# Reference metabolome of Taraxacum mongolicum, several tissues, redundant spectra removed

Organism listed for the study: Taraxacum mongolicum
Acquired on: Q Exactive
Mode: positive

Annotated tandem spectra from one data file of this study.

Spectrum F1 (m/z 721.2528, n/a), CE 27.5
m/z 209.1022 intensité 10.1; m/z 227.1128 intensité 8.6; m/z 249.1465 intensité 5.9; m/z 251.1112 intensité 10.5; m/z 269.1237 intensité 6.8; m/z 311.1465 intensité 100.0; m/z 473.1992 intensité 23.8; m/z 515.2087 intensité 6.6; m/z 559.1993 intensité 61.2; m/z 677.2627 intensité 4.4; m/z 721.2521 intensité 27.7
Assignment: No confident match or formula.

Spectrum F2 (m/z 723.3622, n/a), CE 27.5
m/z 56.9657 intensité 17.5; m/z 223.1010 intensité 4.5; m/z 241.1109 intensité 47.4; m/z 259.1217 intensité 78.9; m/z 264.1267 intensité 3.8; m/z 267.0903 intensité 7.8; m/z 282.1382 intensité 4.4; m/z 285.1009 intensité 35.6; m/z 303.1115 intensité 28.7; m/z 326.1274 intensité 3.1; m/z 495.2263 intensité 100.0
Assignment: Not annotated.

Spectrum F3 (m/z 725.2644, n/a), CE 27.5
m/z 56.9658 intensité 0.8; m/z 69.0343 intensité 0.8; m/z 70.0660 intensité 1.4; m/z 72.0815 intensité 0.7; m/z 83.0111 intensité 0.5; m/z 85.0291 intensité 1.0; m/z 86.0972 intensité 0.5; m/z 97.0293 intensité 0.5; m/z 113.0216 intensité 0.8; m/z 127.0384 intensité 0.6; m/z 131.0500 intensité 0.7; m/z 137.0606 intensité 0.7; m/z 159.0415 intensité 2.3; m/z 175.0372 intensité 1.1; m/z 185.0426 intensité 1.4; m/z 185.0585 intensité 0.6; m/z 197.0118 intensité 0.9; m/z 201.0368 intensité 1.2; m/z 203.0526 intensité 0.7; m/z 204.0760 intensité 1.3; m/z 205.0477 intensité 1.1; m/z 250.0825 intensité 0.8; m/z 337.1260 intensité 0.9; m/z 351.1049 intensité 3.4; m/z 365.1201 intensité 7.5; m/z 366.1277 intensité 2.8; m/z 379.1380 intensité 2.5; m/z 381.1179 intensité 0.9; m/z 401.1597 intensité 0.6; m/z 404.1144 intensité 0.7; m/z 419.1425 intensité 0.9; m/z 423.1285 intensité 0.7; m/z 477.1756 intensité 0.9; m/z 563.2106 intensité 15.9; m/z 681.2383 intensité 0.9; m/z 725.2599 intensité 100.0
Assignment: No confident match or formula.

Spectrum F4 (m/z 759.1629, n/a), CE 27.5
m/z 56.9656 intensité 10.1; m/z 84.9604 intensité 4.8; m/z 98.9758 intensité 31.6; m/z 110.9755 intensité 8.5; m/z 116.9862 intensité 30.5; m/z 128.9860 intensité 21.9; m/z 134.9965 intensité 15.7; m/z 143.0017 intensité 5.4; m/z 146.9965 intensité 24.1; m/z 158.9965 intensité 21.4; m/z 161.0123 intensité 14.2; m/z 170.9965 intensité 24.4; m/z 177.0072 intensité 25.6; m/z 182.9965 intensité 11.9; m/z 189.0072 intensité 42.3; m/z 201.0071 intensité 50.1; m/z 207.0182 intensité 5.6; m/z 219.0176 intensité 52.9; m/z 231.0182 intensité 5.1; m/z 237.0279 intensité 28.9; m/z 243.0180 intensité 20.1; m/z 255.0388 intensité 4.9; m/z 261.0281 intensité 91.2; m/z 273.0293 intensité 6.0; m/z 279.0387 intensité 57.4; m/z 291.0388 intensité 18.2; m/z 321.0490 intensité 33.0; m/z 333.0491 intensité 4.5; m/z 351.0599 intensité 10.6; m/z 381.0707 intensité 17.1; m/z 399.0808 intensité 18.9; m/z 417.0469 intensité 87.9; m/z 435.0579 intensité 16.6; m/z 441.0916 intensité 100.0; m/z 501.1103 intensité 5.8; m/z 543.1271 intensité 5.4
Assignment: Not annotated.

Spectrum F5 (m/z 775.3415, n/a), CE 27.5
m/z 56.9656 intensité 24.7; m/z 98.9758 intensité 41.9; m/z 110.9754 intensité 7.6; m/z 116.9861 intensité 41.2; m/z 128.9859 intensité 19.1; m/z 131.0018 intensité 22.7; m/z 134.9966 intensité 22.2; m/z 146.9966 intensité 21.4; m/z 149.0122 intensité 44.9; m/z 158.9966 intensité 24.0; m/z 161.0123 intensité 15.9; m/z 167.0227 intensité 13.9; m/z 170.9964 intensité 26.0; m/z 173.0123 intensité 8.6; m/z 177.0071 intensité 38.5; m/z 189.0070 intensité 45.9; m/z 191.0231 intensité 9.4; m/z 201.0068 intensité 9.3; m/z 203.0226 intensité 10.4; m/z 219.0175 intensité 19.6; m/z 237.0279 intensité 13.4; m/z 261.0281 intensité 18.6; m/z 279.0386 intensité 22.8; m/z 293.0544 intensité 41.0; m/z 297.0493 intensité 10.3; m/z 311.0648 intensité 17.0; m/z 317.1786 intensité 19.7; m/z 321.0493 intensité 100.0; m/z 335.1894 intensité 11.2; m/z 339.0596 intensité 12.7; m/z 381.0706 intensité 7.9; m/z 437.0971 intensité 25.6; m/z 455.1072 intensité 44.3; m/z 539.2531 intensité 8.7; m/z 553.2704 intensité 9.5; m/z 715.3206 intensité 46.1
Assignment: No confident match or formula.

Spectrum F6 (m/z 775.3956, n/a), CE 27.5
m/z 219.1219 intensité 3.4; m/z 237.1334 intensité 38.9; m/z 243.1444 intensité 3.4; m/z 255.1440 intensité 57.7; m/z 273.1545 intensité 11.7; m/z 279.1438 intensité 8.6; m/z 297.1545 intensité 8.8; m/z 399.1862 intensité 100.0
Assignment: No confident match or formula.

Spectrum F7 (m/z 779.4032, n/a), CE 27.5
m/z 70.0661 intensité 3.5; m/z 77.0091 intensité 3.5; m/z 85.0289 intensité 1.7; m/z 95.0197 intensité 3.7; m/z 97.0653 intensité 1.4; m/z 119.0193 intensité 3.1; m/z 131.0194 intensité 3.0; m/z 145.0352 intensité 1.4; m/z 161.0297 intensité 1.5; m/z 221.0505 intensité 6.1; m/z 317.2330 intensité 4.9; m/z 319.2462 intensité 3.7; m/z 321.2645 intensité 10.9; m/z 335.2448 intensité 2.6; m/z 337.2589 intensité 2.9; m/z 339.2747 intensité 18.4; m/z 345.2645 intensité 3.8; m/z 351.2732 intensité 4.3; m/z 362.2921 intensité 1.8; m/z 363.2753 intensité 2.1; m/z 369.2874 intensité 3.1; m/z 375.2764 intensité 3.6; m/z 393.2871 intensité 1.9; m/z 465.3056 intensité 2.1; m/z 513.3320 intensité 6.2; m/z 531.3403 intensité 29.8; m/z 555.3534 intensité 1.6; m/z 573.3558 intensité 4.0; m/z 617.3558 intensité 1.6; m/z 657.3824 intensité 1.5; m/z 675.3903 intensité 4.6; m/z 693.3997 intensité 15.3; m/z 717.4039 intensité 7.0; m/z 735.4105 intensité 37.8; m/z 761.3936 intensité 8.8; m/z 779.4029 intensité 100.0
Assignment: Unassigned.

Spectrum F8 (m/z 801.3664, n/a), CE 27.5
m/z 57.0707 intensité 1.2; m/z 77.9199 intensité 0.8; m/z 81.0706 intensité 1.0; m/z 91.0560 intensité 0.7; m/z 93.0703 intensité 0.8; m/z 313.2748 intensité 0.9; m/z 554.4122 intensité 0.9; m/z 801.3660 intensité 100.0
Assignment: No annotation.
